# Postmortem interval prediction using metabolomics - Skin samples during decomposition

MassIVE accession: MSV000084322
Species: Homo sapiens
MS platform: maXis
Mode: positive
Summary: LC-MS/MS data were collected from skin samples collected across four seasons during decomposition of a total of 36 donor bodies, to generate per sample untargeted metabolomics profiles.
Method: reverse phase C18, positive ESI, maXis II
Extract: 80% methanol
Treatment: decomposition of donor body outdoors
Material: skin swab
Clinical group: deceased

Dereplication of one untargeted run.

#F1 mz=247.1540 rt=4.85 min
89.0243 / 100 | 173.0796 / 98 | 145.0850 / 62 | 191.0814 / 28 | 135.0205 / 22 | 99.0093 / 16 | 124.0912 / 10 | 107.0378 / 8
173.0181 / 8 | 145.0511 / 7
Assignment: C12H23O5+; most likely C12H22O5 as [M+H]+. No structure assigned.
Peak assignments: 173.0796 C8H13O4+ (C4H10O lost); 145.0850 C7H13O3+; 145.0511 C6H9O4+; 99.0093 C4H3O3+; 89.0243 C3H5O3+
Structure candidates for C12H22O5 [M+H]+, most likely first: dibutyl (s)-malate, CCCCOC(=O)CC(O)C(=O)OCCCC (21%); butyl 2-(2-butoxy-2-oxoethoxy)acetate, CCCCOC(=O)COCC(=O)OCCCC (5%); none of these (74%)

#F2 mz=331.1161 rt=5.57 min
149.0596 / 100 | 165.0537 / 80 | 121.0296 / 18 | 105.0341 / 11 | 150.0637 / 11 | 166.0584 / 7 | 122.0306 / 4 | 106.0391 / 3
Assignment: C18H19O6+; most likely C18H18O6 as [M+H]+. No structure assigned. Likely class: Benzene and substituted derivatives.
Peak assignments: 165.0537 C9H9O3+; 149.0596 C9H9O2+; 121.0296 C7H5O2+; 105.0341 C7H5O+
Structure candidates for C18H18O6 [M+H]+, most likely first: O=C(OCCOCCOC(=O)c1ccc(O)cc1)c1ccccc1 (in silico) (15%); O=C(OCCOCCOC(=O)c1ccccc1O)c1ccccc1 (in silico) (3%); none of these (82%)

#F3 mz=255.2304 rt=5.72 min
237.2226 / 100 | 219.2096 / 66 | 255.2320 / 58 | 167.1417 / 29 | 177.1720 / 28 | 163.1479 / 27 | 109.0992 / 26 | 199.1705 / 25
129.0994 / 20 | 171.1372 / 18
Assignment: The ion is C16H31O2+.
Peak assignments: 255.2320 C16H31O2+ precursor; 237.2226 C16H29O+ (H2O lost); 219.2096 C16H27+ (2 H2O lost); 199.1705 C12H23O2+ (C4H8 lost); 171.1372 C10H19O2+ (C6H12 lost); 167.1417 C11H19O+ (C5H12O lost)

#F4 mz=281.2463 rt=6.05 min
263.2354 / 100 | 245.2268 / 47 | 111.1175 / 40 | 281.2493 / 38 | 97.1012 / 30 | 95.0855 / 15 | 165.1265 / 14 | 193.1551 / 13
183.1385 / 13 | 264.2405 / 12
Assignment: The ion is C18H33O2+. Likely class: Fatty Acyls.
Peak assignments: 281.2493 C18H33O2+ precursor; 263.2354 C18H31O+ (H2O lost); 245.2268 C18H29+ (2 H2O lost); 183.1385 C11H19O2+ (C7H14 lost); 165.1265 C11H17O+; 111.1175 C8H15+; 97.1012 C7H13+; 95.0855 C7H11+

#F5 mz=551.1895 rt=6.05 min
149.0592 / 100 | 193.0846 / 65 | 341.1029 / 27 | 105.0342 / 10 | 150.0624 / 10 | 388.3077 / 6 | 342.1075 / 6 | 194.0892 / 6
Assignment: C30H31O10+; most likely C30H30O10 as [M+H]+. No structure assigned. Likely class: Benzene and substituted derivatives.
Peak assignments: 341.1029 C19H17O6+; 193.0846 C11H13O3+; 149.0592 C9H9O2+; 105.0342 C7H5O+
Structure candidates for C30H30O10 [M+H]+, most likely first: O=C(OCCOCCOC(=O)c1ccccc1C(=O)OCCOCCOC(=O)c1ccccc1)c1ccccc1 (in silico) (22%); none of these (78%)

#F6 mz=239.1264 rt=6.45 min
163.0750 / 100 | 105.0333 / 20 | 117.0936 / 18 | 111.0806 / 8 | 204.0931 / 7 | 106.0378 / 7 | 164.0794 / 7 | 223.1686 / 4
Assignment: C13H19O4+; most likely C13H18O4 as [M+H]+. No structure assigned. Likely class: Benzene and substituted derivatives.
Peak assignments: 163.0750 C10H11O2+ (C3H8O2 lost); 111.0806 C7H11O+; 105.0333 C7H5O+
Structure candidates for C13H18O4 [M+H]+, most likely first: 1-(2-hydroxypropoxy)propan-2-yl benzoate, CC(O)COCC(C)OC(=O)c1ccccc1 (30%); 3-(3-hydroxypropoxy)propyl benzoate, O=C(OCCCOCCCO)c1ccccc1 (12%); 2-(2-hydroxypropoxy)propyl benzoate, CC(O)COC(C)COC(=O)c1ccccc1 (6%); 1-(1-hydroxypropan-2-yloxy)propan-2-yl benzoate, CC(CO)OCC(C)OC(=O)c1ccccc1 (6%); 2-(1-hydroxypropan-2-yloxy)propyl benzoate, CC(CO)OC(C)COC(=O)c1ccccc1 (3%); none of these (43%)

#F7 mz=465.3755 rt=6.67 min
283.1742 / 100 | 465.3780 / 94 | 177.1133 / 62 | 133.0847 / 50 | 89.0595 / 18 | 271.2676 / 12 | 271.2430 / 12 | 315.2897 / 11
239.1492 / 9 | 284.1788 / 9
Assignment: C25H53O7+; most likely C25H52O7 as [M+H]+. No structure assigned.
Peak assignments: 465.3780 C25H53O7+ precursor; 315.2897 C19H39O3+; 283.1742 C12H27O7+; 239.1492 C10H23O6+
Structure candidates for C25H52O7 [M+H]+, most likely first: CCCCCCCCCCCCCOCCOCCOCCOCCOCCOCCO (34%); CC(C)CCCCCCCCCCOCCOCCOCCOCCOCCOCCO (13%); none of these (53%)

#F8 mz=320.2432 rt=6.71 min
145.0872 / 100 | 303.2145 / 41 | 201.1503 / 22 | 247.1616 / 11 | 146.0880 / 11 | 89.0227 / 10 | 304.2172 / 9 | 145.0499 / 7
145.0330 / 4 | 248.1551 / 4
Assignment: C16H34NO5+; most likely C16H30O5 as [M+NH4]+. No structure assigned.
Peak assignments: 303.2145 C16H31O5+ (NH3 lost); 201.1503 C11H21O3+; 145.0872 C7H13O3+; 145.0499 C6H9O4+; 89.0227 C3H5O3+

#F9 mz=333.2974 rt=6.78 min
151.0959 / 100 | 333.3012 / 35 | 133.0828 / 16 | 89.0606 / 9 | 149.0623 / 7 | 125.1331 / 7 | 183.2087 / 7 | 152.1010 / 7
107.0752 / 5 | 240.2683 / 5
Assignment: C19H41O4+; most likely C19H40O4 as [M+H]+. No structure assigned. Likely class: Organooxygen compounds.
Peak assignments: 333.3012 C19H41O4+ precursor; 151.0959 C6H15O4+; 125.1331 C9H17+
Structure candidates for C19H40O4 [M+H]+, most likely first: 2-[2-(2-tridecoxyethoxy)ethoxy]ethanol, CCCCCCCCCCCCCOCCOCCOCCO (51%); 2-[2-[2-(11-methyldodecoxy)ethoxy]ethoxy]ethanol, CC(C)CCCCCCCCCCOCCOCCOCCO (5%); none of these (44%)

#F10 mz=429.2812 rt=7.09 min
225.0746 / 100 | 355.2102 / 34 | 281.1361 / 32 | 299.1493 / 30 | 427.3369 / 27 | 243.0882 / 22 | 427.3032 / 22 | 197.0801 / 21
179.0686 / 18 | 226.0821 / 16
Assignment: C23H41O7+; most likely C23H40O7 as [M+H]+. No structure assigned.
Peak assignments: 355.2102 C19H31O6+ (C4H10O lost); 299.1493 C15H23O6+; 243.0882 C11H15O6+; 225.0746 C11H13O5+; 197.0801 C10H13O4+; 179.0686 C10H11O3+

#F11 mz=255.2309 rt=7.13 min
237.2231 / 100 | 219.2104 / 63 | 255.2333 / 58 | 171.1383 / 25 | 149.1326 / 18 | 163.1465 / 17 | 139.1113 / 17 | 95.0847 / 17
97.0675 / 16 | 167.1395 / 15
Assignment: The ion is C16H31O2+.
Peak assignments: 255.2333 C16H31O2+ precursor; 237.2231 C16H29O+ (H2O lost); 219.2104 C16H27+ (2 H2O lost); 171.1383 C10H19O2+ (C6H12 lost); 139.1113 C9H15O+; 95.0847 C7H11+

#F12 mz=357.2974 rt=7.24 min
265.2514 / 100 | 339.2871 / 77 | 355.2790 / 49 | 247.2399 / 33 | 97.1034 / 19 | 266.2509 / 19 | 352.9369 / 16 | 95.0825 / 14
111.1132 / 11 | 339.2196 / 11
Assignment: C21H41O4+; most likely C21H40O4 as [M+H]+. No structure assigned.
Peak assignments: 339.2871 C21H39O3+ (H2O lost); 265.2514 C18H33O+ (C3H8O3 lost); 247.2399 C18H31+

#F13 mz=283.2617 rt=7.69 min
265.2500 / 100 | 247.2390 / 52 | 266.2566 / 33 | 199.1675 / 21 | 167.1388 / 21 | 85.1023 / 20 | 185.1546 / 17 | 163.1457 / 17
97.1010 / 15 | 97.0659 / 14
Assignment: The ion is C18H35O2+.
Peak assignments: 265.2500 C18H33O+ (H2O lost); 199.1675 C12H23O2+ (C6H12 lost); 185.1546 C11H21O2+ (C7H14 lost); 97.1010 C7H13+; 97.0659 C6H9O+; 85.1023 C6H13+

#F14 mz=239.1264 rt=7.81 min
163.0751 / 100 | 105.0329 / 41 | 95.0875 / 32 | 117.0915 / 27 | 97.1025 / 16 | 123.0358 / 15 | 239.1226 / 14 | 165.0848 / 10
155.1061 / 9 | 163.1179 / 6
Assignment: C13H19O4+; most likely C13H18O4 as [M+H]+. No structure assigned. Likely class: Benzene and substituted derivatives.
Peak assignments: 163.0751 C10H11O2+ (C3H8O2 lost); 155.1061 C9H15O2+ (C4H4O2 lost); 117.0915 C6H13O2+; 105.0329 C7H5O+; 97.1025 C7H13+
Structure candidates for C13H18O4 [M+H]+, most likely first: 1-(2-hydroxypropoxy)propan-2-yl benzoate, CC(O)COCC(C)OC(=O)c1ccccc1 (30%); 3-(3-hydroxypropoxy)propyl benzoate, O=C(OCCCOCCCO)c1ccccc1 (12%); 2-(2-hydroxypropoxy)propyl benzoate, CC(O)COC(C)COC(=O)c1ccccc1 (6%); 1-(1-hydroxypropan-2-yloxy)propan-2-yl benzoate, CC(CO)OCC(C)OC(=O)c1ccccc1 (6%); 2-(1-hydroxypropan-2-yloxy)propyl benzoate, CC(CO)OC(C)COC(=O)c1ccccc1 (3%); none of these (43%)

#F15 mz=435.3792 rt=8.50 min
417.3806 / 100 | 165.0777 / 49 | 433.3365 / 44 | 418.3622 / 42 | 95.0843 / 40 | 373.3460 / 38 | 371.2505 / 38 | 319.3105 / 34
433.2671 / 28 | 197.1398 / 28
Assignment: No annotation.

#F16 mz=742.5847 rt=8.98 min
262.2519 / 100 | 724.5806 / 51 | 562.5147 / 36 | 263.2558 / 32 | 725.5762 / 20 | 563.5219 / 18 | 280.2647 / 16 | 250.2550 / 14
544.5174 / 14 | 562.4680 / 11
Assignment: C42H80NO9+; most likely C42H79NO9 as [M+H]+. No structure assigned. Likely class: Sphingolipids.
Peak assignments: 724.5806 C42H78NO8+ (H2O lost); 563.5219 C40H67O+; 562.5147 C36H68NO3+; 562.4680 C31H64NO7+; 280.2647 C18H34NO+; 262.2519 C18H32N+; 250.2550 C17H32N+
